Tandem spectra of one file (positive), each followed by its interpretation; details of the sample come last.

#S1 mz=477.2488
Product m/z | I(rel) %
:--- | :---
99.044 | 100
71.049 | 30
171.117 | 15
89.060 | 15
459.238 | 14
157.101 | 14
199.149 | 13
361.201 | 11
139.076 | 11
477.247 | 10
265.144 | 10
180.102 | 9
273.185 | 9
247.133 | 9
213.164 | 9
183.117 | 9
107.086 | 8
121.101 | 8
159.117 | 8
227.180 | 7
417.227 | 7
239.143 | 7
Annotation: The ion is C26H37O8+. Confidence 0.99. Eluted at 3.3 min.

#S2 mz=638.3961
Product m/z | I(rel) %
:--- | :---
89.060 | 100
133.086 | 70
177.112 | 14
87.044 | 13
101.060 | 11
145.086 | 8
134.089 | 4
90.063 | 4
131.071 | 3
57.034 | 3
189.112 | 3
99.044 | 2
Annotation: Ion C27H60NO15+, likely [M+NH4]+ of C27H56O15; structure open. Likely class: Glycerolipids. Confidence 0.96. Eluted at 2.7 min.
Possible structures for C27H56O15 [M+NH4]+ (probability): OCCOCCOCCOCCOCCOCCOCCOCCOCCOCCOCCOCOCCOCCO (11%); OCCOCCOCCOCCOCCOCCOCC(O)COCCOCCOCCOCCOCCOCCO (in silico) (10%); other (79%)

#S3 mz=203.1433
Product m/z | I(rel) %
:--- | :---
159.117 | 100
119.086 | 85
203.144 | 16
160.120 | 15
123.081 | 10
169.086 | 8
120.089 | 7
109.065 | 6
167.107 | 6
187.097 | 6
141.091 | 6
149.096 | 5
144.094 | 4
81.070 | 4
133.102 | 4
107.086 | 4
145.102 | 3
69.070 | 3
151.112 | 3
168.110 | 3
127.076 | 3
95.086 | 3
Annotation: Assigned ions: 159.117 C12H15+, 149.096 C10H13O+, 123.081 C8H11O+, 119.086 C9H11+, 109.065 C7H9O+, 81.070 C6H9+. The ion is C14H19O+. Confidence 0.98. Eluted at 2.8 min.

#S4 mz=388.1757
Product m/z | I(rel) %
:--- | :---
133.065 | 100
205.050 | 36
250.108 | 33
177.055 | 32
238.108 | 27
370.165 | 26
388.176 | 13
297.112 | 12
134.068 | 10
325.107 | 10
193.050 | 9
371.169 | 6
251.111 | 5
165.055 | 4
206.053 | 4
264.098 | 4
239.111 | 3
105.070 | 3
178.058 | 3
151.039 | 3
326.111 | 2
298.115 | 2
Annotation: Best ion formula, uncertain: C21H26NO6+. Confidence 0.79. Eluted at 3.3 min.

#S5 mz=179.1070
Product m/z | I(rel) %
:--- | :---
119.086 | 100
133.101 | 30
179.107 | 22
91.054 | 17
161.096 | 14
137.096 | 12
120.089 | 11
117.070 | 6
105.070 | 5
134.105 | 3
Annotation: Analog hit: 3-hydroxy-4,6-nonadienoic acid | CCC=CC=CC(O)CC(=O)O | [M+H-H2O]+ | delta +26.0157 | +C2H2. Ion formula C11H15O2+. Likely change: C2H2 more (two carbons and a double bond). Treat the relationship as a lead only. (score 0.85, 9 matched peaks). Eluted at 2.7 min.

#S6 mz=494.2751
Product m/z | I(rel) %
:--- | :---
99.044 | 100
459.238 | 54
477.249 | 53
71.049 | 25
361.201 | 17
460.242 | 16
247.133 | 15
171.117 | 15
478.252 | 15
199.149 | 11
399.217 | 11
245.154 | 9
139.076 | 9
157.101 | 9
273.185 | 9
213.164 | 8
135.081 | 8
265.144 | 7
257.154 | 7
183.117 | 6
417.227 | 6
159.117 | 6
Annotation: Ion C26H40NO8+, likely [M+NH4]+ of C26H36O8; structure open. Confidence 0.99. Eluted at 3.2 min.

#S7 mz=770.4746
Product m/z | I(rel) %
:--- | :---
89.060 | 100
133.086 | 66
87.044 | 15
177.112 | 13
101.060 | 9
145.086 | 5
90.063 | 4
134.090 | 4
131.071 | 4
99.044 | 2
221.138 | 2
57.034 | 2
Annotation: Fragment formulas: 177.112 C8H17O4+, 133.086 C6H13O3+, 89.060 C4H9O2+, 87.044 C4H7O2+. Ion C33H72NO18+, likely [M+NH4]+ of C33H68O18; structure open. Confidence 0.90. Eluted at 2.9 min.
Possible structures for C33H68O18 [M+NH4]+ (probability): OCCOCCOCCOCCOCCOCC(COCCOCCOCCOCCOCCO)OCCOCCOCCOCCOCCO (13%); other (87%)

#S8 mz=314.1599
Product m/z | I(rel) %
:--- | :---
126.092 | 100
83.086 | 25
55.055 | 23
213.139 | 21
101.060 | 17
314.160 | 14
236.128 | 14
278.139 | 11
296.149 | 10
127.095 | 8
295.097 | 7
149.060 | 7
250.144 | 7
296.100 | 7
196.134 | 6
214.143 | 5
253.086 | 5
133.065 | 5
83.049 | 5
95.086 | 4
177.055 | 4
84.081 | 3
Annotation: Ion C15H24NO6+, likely [M+H]+ of C15H23NO6; structure open. Confidence 0.77. Eluted at 3.1 min.

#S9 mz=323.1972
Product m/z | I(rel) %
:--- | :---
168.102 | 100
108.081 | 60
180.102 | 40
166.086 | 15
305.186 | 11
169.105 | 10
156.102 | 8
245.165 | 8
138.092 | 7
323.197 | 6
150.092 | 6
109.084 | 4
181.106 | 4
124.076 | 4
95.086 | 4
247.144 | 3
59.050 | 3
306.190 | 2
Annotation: Fragments: 168.102 C9H14NO2+, 108.081 C7H10N+. Best ion formula, uncertain: C17H27N2O4+. Confidence 0.64. Eluted at 3.2 min.

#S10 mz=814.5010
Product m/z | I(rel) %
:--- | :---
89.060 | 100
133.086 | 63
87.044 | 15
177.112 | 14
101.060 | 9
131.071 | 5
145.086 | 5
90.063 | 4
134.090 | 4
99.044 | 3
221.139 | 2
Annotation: Ion C35H76NO19+, likely [M+NH4]+ of C35H72O19; structure open. Confidence 0.90. Eluted at 2.9 min.
Possible structures for C35H72O19 [M+NH4]+ (probability): OCCOCCOCCOCCOCCOCCOCCOCCOCCOCCOCCOCCOCCOCCOCCOCCOCC(O)CO (in silico) (8%); OCCOCCOCCOCCOCC(COCCOCCOCCO)(COCCOCCOCCOCCO)COCCOCCOCCOCCO (5%); other (87%)

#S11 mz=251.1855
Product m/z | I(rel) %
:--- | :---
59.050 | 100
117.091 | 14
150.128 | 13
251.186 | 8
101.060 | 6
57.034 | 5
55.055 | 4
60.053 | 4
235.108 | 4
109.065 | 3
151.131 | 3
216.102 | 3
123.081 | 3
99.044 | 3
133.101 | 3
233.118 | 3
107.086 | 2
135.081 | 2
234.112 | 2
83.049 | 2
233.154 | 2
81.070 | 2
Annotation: Ion C12H27O5+, likely [M+H]+ of C12H26O5; structure open. Confidence 0.95. Eluted at 2.8 min.
Possible structures for C12H26O5 [M+H]+ (probability): Tetrapropylene glycol, CC(O)COC(C)COC(C)COC(C)CO (48%); CC(O)COCC(C)OC(C)COCC(C)O (5%); 1-[2-[2-(2-hydroxypropoxy)propoxy]propoxy]propan-2-ol, CC(O)COCC(C)OCC(C)OCC(C)O (4%); CC(O)COC(C)COCC(C)OCC(C)O (4%); other (39%)

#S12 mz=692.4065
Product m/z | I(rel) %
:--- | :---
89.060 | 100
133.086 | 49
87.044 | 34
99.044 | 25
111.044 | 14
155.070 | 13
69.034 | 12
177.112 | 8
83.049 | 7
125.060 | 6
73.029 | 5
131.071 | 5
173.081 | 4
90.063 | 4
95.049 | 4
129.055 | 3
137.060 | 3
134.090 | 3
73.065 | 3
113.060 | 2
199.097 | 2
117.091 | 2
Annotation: Ion C30H62NO16+, likely [M+NH4]+ of C30H58O16; structure open. Confidence 0.97. Eluted at 2.8 min.

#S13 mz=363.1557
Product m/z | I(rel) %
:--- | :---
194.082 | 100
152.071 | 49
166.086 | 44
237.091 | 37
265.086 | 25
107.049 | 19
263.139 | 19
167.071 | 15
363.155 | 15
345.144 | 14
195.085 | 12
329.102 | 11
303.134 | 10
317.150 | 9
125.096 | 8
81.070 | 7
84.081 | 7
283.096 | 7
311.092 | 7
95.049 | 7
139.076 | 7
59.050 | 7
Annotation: Ion C18H23N2O6+, likely [M+H]+ of C18H22N2O6; structure open. Confidence 0.85. Eluted at 2.8 min.

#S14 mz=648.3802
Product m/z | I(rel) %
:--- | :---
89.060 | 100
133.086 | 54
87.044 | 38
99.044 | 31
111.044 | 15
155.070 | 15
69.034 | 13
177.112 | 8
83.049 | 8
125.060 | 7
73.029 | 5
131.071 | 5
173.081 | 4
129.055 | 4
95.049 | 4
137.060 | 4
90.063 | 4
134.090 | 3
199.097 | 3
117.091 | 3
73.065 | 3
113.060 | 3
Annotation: Ion C28H58NO15+, likely [M+NH4]+ of C28H54O15; structure open. Confidence 0.96. Eluted at 2.8 min.
Possible structures for C28H54O15 [M+NH4]+ (probability): OCCOCCOCCOCCOCCOCCOC1COC2C(OCCOCCOCCOCCOCCO)COC12 (in silico) (14%); other (86%)

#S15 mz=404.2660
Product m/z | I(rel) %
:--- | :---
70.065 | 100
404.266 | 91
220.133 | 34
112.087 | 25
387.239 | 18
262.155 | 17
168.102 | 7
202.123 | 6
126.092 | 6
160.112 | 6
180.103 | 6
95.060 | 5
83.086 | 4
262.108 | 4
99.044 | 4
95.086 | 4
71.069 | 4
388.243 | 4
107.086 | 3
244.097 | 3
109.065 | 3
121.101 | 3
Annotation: Ion C21H34N5O3+, likely [M+H]+ of C21H33N5O3; structure open. Confidence 0.78. Eluted at 3.3 min.

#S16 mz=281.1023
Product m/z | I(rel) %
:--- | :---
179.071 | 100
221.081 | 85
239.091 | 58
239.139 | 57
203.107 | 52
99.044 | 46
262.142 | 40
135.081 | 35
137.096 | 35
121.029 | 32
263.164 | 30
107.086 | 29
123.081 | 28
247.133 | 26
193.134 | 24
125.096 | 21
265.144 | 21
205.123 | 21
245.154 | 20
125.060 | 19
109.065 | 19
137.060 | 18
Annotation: The ion is C14H17O6+. Confidence 0.94. Eluted at 3.3 min.

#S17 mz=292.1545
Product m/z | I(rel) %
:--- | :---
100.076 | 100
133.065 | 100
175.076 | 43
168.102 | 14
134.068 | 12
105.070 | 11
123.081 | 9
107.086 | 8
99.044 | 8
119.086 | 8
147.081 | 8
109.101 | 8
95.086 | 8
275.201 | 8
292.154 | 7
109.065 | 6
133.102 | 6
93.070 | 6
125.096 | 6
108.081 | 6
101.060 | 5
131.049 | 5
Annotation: The ion is C16H22NO4+. Confidence 1.00. Eluted at 3.3 min.

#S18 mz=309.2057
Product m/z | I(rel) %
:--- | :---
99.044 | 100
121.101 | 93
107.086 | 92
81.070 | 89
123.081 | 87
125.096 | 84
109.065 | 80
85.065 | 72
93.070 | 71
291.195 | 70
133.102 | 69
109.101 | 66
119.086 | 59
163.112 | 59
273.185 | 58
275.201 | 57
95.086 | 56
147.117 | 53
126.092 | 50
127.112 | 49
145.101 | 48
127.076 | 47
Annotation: Fragments: 121.101 C9H13+, 99.044 C5H7O2+. The ion is C18H29O4+. Confidence 1.00. Eluted at 3.3 min.

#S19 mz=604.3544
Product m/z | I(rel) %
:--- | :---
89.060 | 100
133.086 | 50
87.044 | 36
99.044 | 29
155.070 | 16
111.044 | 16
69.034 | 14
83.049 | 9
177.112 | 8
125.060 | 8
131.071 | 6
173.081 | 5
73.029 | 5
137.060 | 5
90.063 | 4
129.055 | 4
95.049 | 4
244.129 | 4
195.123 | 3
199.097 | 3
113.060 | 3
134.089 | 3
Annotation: Ion C26H54NO14+, likely [M+NH4]+ of C26H50O14; structure open. Confidence 0.96. Eluted at 2.7 min.

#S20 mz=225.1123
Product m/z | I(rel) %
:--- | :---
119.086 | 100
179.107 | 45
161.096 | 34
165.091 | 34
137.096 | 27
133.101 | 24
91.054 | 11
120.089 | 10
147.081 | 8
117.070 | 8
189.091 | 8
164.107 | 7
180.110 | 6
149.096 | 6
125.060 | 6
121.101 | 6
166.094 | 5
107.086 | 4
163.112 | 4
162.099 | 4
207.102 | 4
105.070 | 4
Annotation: The ion is C12H17O4+. Confidence 1.00. Eluted at 2.7 min.

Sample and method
Species: Homo sapiens
MS platform: Q Exactive
Study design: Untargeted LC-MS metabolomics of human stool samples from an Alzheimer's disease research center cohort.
Sample: material: stool
Data set: U19 Stanford ADRC Samples
Accession: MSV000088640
